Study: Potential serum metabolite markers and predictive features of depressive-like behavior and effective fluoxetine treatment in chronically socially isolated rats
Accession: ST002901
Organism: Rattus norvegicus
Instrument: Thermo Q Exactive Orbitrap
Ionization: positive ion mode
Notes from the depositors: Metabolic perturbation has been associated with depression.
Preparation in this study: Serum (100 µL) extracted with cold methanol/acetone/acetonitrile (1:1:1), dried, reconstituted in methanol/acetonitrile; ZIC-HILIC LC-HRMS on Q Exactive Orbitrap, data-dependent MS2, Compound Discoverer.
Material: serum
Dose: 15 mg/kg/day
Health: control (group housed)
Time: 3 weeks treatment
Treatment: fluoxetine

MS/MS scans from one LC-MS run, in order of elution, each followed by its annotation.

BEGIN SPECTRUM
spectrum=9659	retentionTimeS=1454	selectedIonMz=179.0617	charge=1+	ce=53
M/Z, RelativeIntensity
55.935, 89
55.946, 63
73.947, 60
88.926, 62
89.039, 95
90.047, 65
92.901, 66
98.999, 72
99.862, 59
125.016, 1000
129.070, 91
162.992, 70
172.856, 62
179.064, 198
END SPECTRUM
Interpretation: The ion is C11H12Cl+. Likely class: Benzene and substituted derivatives.
Peaks: 179.064: C11H12Cl+ precursor; 129.070: C10H9+; 125.016: C7H6Cl+; 98.999: C5H4Cl+; 89.039: C7H5+
Ranked candidates for C11H13ClO [M+H-H2O]+: 1-(2-chlorophenyl)cyclopentan-1-ol, OC1(c2ccccc2Cl)CCCC1 (0.03); (2-chlorophenyl)-cyclobutylmethanol, OC(c1ccccc1Cl)C1CCC1 (0.03); 1-[(2-chlorophenyl)methyl]cyclobutan-1-ol, OC1(Cc2ccccc2Cl)CCC1 (0.03); (4-chlorophenyl)-cyclobutylmethanol, OC(c1ccc(Cl)cc1)C1CCC1 (0.03); other (0.88)

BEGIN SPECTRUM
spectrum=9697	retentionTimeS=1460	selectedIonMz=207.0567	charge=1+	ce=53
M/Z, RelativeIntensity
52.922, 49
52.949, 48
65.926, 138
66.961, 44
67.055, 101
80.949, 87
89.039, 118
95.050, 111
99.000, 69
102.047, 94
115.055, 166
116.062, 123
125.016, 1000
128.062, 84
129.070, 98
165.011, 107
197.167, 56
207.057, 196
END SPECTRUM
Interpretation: The ion is C12H12ClO+.
Peaks: 207.057: C12H12ClO+ precursor; 165.011: C9H6ClO+; 129.070: C10H9+; 125.016: C7H6Cl+; 116.062: C9H8+•; 115.055: C9H7+; 99.000: C5H4Cl+; 95.050: C6H7O+; 89.039: C7H5+; 67.055: C5H7+

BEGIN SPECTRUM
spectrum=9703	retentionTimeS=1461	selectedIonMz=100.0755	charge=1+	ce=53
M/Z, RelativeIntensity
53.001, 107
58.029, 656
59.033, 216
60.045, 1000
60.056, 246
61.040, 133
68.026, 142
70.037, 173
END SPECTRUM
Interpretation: The ion is C5H10NO+.
Peaks: 60.045: C2H6NO+; 58.029: C2H4NO+

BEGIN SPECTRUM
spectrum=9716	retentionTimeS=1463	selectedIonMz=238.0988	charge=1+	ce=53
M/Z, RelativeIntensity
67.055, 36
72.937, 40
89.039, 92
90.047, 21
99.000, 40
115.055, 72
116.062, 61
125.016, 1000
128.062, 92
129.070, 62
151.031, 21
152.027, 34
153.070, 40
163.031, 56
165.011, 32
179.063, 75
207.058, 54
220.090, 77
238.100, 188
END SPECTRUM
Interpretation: Neutral formula C13H16ClNO ([M+H]+); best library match Ketamine, SMILES CNC1(c2ccccc2Cl)CCCCC1=O. Belongs to Benzenoids > Benzene and substituted derivatives.
Peaks: 238.100: C13H17ClNO+ precursor; 165.011: C9H6ClO+; 163.031: C10H8Cl+; 152.027: C8H7ClN+; 151.031: C9H8Cl+; 129.070: C10H9+; 125.016: C7H6Cl+ chlorobenzyl; 115.055: C9H7+; 99.000: C5H4Cl+; 89.039: C7H5+; 67.055: C5H7+

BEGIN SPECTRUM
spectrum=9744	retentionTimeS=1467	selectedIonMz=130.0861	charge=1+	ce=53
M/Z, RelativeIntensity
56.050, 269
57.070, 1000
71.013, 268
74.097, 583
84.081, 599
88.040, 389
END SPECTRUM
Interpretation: Likely formula C6H11NO2 ([M+H]+, ion C6H12NO2+). Likely class: Carboxylic acids and derivatives.
Peaks: 88.040: C3H6NO2+; 84.081: C5H10N+; 74.097: C4H12N+; 71.013: C3H3O2+; 57.070: C4H9+; 56.050: C3H6N+
Ranked candidates for C6H11NO2 [M+H]+: Pipecolic acid, O=C(O)C1CCCCN1 (0.16); 2-iminohexanoic acid, CCCCC(=N)C(=O)O (0.04); other (0.80)

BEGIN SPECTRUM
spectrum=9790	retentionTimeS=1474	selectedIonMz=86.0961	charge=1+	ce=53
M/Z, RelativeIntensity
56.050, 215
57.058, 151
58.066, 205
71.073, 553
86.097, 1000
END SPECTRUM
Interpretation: The ion is C5H12N+. Likely class: Organonitrogen compounds.
Peaks: 86.097: C5H12N+ precursor; 58.066: C3H8N+; 56.050: C3H6N+

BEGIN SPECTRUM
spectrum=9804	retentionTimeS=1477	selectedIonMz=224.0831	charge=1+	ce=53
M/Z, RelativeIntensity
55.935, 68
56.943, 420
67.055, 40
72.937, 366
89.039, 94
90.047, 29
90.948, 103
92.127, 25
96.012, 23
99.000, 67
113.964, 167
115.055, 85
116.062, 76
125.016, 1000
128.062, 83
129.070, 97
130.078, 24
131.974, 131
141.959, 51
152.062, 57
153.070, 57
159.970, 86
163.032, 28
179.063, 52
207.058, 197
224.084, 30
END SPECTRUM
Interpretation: The ion is C12H15ClNO+. Likely class: Benzene and substituted derivatives.
Peaks: 224.084: C12H15ClNO+ precursor; 207.058: C12H12ClO+; 179.063: C11H12Cl+; 129.070: C10H9+; 125.016: C7H6Cl+; 115.055: C9H7+; 99.000: C5H4Cl+; 89.039: C7H5+

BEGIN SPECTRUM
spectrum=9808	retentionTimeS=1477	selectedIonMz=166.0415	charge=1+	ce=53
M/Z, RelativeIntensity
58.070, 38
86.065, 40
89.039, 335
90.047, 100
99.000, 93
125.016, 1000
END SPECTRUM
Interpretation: The ion is C9H9ClN+. Likely class: Benzene and substituted derivatives.
Peaks: 125.016: C7H6Cl+; 99.000: C5H4Cl+; 90.047: C7H6+•; 89.039: C7H5+

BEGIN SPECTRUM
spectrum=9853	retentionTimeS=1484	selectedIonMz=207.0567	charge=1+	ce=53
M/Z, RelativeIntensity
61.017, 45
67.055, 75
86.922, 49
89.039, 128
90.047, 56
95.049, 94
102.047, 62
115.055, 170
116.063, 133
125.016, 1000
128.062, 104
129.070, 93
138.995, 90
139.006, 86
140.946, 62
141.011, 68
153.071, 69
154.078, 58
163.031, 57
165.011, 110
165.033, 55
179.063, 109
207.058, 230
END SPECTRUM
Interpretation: The ion is C12H12ClO+.
Peaks: 207.058: C12H12ClO+ precursor; 179.063: C11H12Cl+; 165.011: C9H6ClO+; 163.031: C10H8Cl+; 153.071: C12H9+; 141.011: C7H6ClO+; 138.995: C7H4ClO+; 129.070: C10H9+; 128.062: C10H8+•; 125.016: C7H6Cl+; 116.063: C9H8+•; 115.055: C9H7+; 95.049: C6H7O+; 89.039: C7H5+; 67.055: C5H7+

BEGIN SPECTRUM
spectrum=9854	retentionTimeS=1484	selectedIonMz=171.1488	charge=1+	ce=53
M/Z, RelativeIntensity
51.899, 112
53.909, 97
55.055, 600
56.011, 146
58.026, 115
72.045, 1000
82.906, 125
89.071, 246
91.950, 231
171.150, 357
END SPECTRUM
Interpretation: Likely formula C9H18N2O ([M+H]+, ion C9H19N2O+).
Peaks: 171.150: C9H19N2O+ precursor; 89.071: C3H9N2O+; 72.045: C3H6NO+; 55.055: C4H7+
Ranked candidates for C9H18N2O [M+H]+: 3-Cyclohexyl-1,1-dimethylurea, CN(C)C(=O)NC1CCCCC1 (0.50); other (0.50)

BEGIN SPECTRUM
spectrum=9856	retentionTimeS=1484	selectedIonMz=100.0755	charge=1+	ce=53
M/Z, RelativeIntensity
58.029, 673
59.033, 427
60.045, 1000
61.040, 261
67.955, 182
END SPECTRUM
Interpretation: The ion is C5H10NO+.
Peaks: 60.045: C2H6NO+; 58.029: C2H4NO+

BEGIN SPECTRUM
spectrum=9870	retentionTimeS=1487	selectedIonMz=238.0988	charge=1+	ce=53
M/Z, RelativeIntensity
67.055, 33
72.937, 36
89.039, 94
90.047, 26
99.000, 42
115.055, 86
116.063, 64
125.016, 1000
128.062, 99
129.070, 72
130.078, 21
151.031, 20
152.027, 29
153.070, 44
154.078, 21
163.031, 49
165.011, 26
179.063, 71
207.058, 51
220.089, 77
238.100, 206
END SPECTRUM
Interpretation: [M+H]+ of Ketamine (C13H16ClNO); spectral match. CNC1(c2ccccc2Cl)CCCCC1=O. Belongs to Benzenoids > Benzene and substituted derivatives.
Peaks: 238.100: C13H17ClNO+ precursor; 165.011: C9H6ClO+; 163.031: C10H8Cl+; 152.027: C8H7ClN+; 151.031: C9H8Cl+; 129.070: C10H9+; 125.016: C7H6Cl+ chlorobenzyl; 115.055: C9H7+; 99.000: C5H4Cl+; 89.039: C7H5+; 67.055: C5H7+

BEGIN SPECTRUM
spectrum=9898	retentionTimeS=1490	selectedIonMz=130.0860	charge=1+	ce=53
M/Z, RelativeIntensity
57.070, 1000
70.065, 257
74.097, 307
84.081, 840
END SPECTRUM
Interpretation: The ion is C6H12NO2+.
Peaks: 84.081: C5H10N+; 74.097: C4H12N+; 70.065: C4H8N+; 57.070: C4H9+
Ranked candidates for C6H11NO2 [M+H]+: Pipecolic acid, O=C(O)C1CCCCN1 (0.34); other (0.66)

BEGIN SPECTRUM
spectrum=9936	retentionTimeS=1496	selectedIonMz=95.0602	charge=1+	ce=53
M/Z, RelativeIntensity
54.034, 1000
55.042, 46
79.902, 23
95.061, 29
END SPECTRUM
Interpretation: The ion is C5H7N2+.
Peaks: 95.061: C5H7N2+ precursor; 54.034: C3H4N+

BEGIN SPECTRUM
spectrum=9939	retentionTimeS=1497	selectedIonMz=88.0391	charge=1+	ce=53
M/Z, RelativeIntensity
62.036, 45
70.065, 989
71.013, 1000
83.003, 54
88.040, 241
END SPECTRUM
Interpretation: The ion is C3H6NO2+.
Peaks: 88.040: C3H6NO2+ precursor; 71.013: C3H3O2+

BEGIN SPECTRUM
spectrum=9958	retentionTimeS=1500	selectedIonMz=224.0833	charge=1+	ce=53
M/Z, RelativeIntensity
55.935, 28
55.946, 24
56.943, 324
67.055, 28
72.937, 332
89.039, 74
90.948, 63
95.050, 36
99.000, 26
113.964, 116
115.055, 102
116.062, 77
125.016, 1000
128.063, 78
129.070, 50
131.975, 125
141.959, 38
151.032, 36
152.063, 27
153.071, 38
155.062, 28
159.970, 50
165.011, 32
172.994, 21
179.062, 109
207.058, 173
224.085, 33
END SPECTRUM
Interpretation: The ion is C12H15ClNO+. Likely class: Benzene and substituted derivatives.
Peaks: 224.085: C12H15ClNO+ precursor; 207.058: C12H12ClO+; 179.062: C11H12Cl+; 129.070: C10H9+; 125.016: C7H6Cl+; 115.055: C9H7+; 89.039: C7H5+

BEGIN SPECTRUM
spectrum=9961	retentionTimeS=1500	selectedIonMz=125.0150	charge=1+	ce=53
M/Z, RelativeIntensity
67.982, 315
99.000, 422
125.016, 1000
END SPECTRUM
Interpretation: The ion is C7H6Cl+. May be an in-source fragment.
Peaks: 125.016: C7H6Cl+ precursor; 99.000: C5H4Cl+

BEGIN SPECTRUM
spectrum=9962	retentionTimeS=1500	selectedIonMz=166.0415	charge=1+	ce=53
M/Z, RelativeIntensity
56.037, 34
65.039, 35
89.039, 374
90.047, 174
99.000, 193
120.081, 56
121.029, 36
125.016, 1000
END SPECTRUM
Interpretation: The ion is C9H9ClN+. Likely class: Benzene and substituted derivatives.
Peaks: 125.016: C7H6Cl+; 99.000: C5H4Cl+; 90.047: C7H6+•; 89.039: C7H5+

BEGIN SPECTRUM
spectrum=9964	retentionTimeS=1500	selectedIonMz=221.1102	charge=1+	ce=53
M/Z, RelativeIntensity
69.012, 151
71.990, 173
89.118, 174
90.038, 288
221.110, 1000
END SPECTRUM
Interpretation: C12H16N2S, seen as [M+H]+; assigned to Xylazine, Cc1cccc(C)c1NC1=NCCCS1. Likely class: Benzene and substituted derivatives.
Peaks: 221.110: C12H17N2S+ precursor; 90.038: C3H8NS+; 71.990: C2H2NS+
Ranked candidates for C12H16N2S [M+H]+: Xylazine, Cc1cccc(C)c1NC1=NCCCS1 (0.96); other (0.04)

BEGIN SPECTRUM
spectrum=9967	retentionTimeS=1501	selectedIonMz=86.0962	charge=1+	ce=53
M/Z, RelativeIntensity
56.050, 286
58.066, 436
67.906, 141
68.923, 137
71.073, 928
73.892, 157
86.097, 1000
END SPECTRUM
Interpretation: The ion is C5H12N+. Likely class: Organonitrogen compounds.
Peaks: 86.097: C5H12N+ precursor; 58.066: C3H8N+; 56.050: C3H6N+

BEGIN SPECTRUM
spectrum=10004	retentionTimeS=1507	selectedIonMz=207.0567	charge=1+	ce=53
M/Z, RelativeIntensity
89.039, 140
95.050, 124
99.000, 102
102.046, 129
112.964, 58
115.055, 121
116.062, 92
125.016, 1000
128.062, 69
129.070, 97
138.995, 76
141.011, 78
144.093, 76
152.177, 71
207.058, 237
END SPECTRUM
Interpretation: The ion is C12H12ClO+.
Peaks: 207.058: C12H12ClO+ precursor; 141.011: C7H6ClO+; 138.995: C7H4ClO+; 129.070: C10H9+; 125.016: C7H6Cl+; 115.055: C9H7+; 102.046: C8H6+•; 99.000: C5H4Cl+; 95.050: C6H7O+; 89.039: C7H5+

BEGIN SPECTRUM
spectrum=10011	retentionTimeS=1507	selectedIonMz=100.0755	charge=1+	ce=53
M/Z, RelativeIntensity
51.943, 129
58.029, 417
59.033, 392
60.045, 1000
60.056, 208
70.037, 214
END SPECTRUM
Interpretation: The ion is C5H10NO+.
Peaks: 60.045: C2H6NO+; 58.029: C2H4NO+
